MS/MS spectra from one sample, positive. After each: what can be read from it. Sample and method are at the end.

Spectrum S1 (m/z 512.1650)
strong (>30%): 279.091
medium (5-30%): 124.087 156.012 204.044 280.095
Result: No confident match or formula. tR 2.3 min.

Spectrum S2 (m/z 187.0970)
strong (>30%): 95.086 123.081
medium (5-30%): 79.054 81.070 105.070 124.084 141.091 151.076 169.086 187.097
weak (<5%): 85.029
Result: Composition C9H15O4+; not identified further. Confidence 1.00. tR 2.4 min.
Peak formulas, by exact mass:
79.054 = C6H7+
81.070 = C6H9+
85.029 = C4H5O2+
95.086 = C7H11+
105.070 = C8H9+
123.081 = C8H11O+
141.091 = C8H13O2+
151.076 = C9H11O2+
169.086 = C9H13O3+
187.097 = precursor

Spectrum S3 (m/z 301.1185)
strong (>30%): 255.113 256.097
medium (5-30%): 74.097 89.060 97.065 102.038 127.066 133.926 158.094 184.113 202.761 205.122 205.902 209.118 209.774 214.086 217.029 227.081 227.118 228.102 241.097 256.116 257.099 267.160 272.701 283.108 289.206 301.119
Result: Composition C16H17N2O4+; not identified further. Confidence 1.00. tR 3.0 min.
Peak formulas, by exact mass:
97.065 = C6H9O+
184.113 = C13H14N+
205.122 = C13H17O2+
214.086 = C13H12NO2+
227.081 = C13H11N2O2+
227.118 = C14H15N2O+
228.102 = C14H14NO2+
241.097 = C14H13N2O2+
255.113 = C15H15N2O2+
256.097 = C15H14NO3+
283.108 = C16H15N2O3+
301.119 = precursor

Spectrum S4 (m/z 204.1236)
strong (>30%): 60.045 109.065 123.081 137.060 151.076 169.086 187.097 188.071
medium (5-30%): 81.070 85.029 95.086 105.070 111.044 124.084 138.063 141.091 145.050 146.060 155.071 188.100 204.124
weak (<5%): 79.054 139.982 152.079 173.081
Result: Composition C9H18NO4+; not identified further. Confidence 1.00. tR 2.2 min.
Peak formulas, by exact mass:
79.054 = C6H7+
81.070 = C6H9+
85.029 = C4H5O2+
95.086 = C7H11+
105.070 = C8H9+
109.065 = C7H9O+
111.044 = C6H7O2+
123.081 = C8H11O+
137.060 = C8H9O2+
141.091 = C8H13O2+
145.050 = C6H9O4+
151.076 = C9H11O2+
155.071 = C8H11O3+
169.086 = C9H13O3+
173.081 = C8H13O4+
187.097 = C9H15O4+
204.124 = precursor

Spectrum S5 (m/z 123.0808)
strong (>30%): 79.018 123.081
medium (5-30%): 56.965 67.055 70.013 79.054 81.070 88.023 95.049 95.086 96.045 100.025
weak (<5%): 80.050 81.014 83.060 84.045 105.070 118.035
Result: C8H11O+; most likely C8H10O as [M+H]+. No structure assigned. Confidence 0.95. tR 2.2 min.
Peak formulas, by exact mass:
67.055 = C5H7+
79.018 = C5H3O+
79.054 = C6H7+
81.070 = C6H9+
95.049 = C6H7O+
95.086 = C7H11+
105.070 = C8H9+
123.081 = precursor

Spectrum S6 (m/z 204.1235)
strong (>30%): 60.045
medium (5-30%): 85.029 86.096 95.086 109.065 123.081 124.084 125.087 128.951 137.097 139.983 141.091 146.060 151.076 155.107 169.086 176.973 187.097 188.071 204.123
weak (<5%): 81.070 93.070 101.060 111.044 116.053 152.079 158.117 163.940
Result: Composition C9H18NO4+; not identified further. Confidence 0.99. tR 2.6 min.
Peak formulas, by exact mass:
81.070 = C6H9+
85.029 = C4H5O2+
93.070 = C7H9+
95.086 = C7H11+
101.060 = C5H9O2+
109.065 = C7H9O+
111.044 = C6H7O2+
123.081 = C8H11O+
141.091 = C8H13O2+
151.076 = C9H11O2+
158.117 = C8H16NO2+
169.086 = C9H13O3+
187.097 = C9H15O4+
204.123 = precursor

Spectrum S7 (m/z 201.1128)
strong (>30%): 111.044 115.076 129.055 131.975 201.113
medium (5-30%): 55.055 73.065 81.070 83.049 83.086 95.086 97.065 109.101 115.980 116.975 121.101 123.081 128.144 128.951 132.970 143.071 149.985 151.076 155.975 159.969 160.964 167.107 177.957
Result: Composition C10H17O4+; not identified further. Confidence 0.98. tR 3.0 min.
Peak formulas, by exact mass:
55.055 = C4H7+
73.065 = C4H9O+
81.070 = C6H9+
83.049 = C5H7O+
83.086 = C6H11+
95.086 = C7H11+
97.065 = C6H9O+
109.101 = C8H13+
111.044 = C6H7O2+
115.076 = C6H11O2+
121.101 = C9H13+
123.081 = C8H11O+
129.055 = C6H9O3+
143.071 = C7H11O3+
151.076 = C9H11O2+
201.113 = precursor

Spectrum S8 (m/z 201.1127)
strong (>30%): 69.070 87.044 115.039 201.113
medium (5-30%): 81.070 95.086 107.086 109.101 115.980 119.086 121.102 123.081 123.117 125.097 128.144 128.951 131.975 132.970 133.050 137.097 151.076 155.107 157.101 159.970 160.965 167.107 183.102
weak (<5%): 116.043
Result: Composition C10H17O4+; not identified further. Confidence 0.99. tR 2.8 min.
Peak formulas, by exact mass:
69.070 = C5H9+
81.070 = C6H9+
87.044 = C4H7O2+
95.086 = C7H11+
107.086 = C8H11+
109.101 = C8H13+
115.039 = C5H7O3+
119.086 = C9H11+
121.102 = C9H13+
123.081 = C8H11O+
123.117 = C9H15+
125.097 = C8H13O+
133.050 = C5H9O4+
137.097 = C9H13O+
151.076 = C9H11O2+
155.107 = C9H15O2+
183.102 = C10H15O3+
201.113 = precursor
Possible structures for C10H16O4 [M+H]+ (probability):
0.12 1,7-dioxacyclododecane-2,6-dione, O=C1CCCC(=O)OCCCCCO1
0.04 2,2-diethyl-1,3-dioxocane-4,8-dione, CCC1(CC)OC(=O)CCCC(=O)O1
0.84 other

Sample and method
Species: Homo sapiens
Acquired on: Q Exactive
Study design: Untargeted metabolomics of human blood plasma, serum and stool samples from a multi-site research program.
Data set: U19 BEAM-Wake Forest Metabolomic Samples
